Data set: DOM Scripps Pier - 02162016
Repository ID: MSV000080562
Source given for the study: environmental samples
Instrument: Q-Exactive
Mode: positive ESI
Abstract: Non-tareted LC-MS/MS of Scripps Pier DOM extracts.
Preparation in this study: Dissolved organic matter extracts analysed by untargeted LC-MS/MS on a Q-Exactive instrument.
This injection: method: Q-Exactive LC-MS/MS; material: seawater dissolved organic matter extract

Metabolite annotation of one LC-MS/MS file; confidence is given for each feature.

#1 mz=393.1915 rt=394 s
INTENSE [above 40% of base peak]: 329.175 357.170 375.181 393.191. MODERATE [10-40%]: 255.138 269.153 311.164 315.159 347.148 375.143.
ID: C21H29O7+; most likely C21H28O7 as [M+H]+. No structure assigned.
Peak formulas, by exact mass: 255.138 C17H19O2+ (C4H10O5 lost); 269.153 C18H21O2+ (C3H8O5 lost); 311.164 C20H23O3+ (CH6O4 lost); 315.159 C19H23O4+ (C2H6O3 lost); 329.175 C20H25O4+ (CH2O2 + H2O lost); 347.148 C19H23O6+ (C2H6O lost); 357.170 C21H25O5+ (2 H2O lost); 375.181 C21H27O6+ (H2O lost); 393.191 precursor

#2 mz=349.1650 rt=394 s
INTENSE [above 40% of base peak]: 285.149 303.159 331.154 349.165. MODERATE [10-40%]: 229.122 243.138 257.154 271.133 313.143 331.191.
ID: The ion is C19H25O6+.
Peak formulas, by exact mass: 229.122 C15H17O2+ (C4H8O4 lost); 243.138 C16H19O2+ (C3H6O4 lost); 257.154 C17H21O2+ (C2H4O4 lost); 271.133 C17H19O3+ (C2H6O3 lost); 285.149 C18H21O3+ (CH2O2 + H2O lost); 303.159 C18H23O4+ (CH2O2 lost); 313.143 C19H21O4+ (2 H2O lost); 331.154 C19H23O5+ (H2O lost); 349.165 precursor

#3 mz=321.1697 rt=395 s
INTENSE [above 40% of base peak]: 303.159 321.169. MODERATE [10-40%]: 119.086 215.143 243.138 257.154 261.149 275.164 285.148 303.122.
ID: C18H25O5+; most likely C18H24O5 as [M+H]+. No structure assigned.
Peak formulas, by exact mass: 119.086 C9H11+; 215.143 C15H19O+ (C3H6O4 lost); 243.138 C16H19O2+ (C2H6O3 lost); 257.154 C17H21O2+ (CH2O2 + H2O lost); 261.149 C16H21O3+ (C2H4O2 lost); 275.164 C17H23O3+ (CH2O2 lost); 285.148 C18H21O3+ (2 H2O lost); 303.159 C18H23O4+ (H2O lost); 321.169 precursor

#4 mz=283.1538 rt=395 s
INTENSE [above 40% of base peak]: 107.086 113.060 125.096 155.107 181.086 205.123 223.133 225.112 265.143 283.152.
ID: The ion is C15H23O5+.
Peak formulas, by exact mass: 107.086 C8H11+ (C7H12O5 lost); 113.060 C6H9O2+ (C9H14O3 lost); 125.096 C8H13O+ (C7H10O4 lost); 155.107 C9H15O2+ (C6H8O3 lost); 181.086 C10H13O3+ (C5H10O2 lost); 205.123 C13H17O2+ (C2H6O3 lost); 223.133 C13H19O3+ (C2H4O2 lost); 225.112 C12H17O4+ (C3H6O lost); 265.143 C15H21O4+ (H2O lost); 283.152 precursor

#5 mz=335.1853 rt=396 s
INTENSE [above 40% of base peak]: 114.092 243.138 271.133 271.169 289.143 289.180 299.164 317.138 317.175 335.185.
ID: The ion is C19H27O5+.
Peak formulas, by exact mass: 243.138 C16H19O2+ (C3H8O3 lost); 271.133 C17H19O3+ (C2H8O2 lost); 271.169 C18H23O2+ (CH2O2 + H2O lost); 289.143 C17H21O4+ (C2H6O lost); 289.180 C18H25O3+ (CH2O2 lost); 299.164 C19H23O3+ (2 H2O lost); 317.175 C19H25O4+ (H2O lost); 335.185 precursor

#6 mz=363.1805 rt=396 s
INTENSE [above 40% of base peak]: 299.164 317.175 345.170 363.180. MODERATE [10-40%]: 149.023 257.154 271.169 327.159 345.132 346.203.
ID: The ion is C20H27O6+.
Peak formulas, by exact mass: 149.023 C8H5O3+; 257.154 C17H21O2+ (C3H6O4 lost); 271.169 C18H23O2+ (C2H4O4 lost); 299.164 C19H23O3+ (CH2O2 + H2O lost); 317.175 C19H25O4+ (CH2O2 lost); 327.159 C20H23O4+ (2 H2O lost); 345.170 C20H25O5+ (H2O lost); 363.180 precursor

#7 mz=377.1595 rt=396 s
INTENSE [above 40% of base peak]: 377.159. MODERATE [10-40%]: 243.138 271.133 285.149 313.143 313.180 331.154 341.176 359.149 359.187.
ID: The ion is C20H25O7+.
Peak formulas, by exact mass: 243.138 C16H19O2+ (C4H6O5 lost); 271.133 C17H19O3+ (C3H6O4 lost); 285.149 C18H21O3+ (C2H4O4 lost); 313.143 C19H21O4+ (CH2O2 + H2O lost); 331.154 C19H23O5+ (CH2O2 lost); 359.149 C20H23O6+ (H2O lost); 377.159 precursor

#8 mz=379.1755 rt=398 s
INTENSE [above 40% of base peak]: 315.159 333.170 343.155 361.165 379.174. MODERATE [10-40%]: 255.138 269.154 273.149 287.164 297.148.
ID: C20H27O7+; most likely C20H26O7 as [M+H]+. No structure assigned.
Peak formulas, by exact mass: 255.138 C17H19O2+ (C3H8O5 lost); 269.154 C18H21O2+ (C2H6O5 lost); 273.149 C17H21O3+ (C3H6O4 lost); 287.164 C18H23O3+ (C2H4O4 lost); 297.148 C19H21O3+ (CH6O4 lost); 315.159 C19H23O4+ (CH2O2 + H2O lost); 333.170 C19H25O5+ (CH2O2 lost); 343.155 C20H23O5+ (2 H2O lost); 361.165 C20H25O6+ (H2O lost); 379.174 precursor
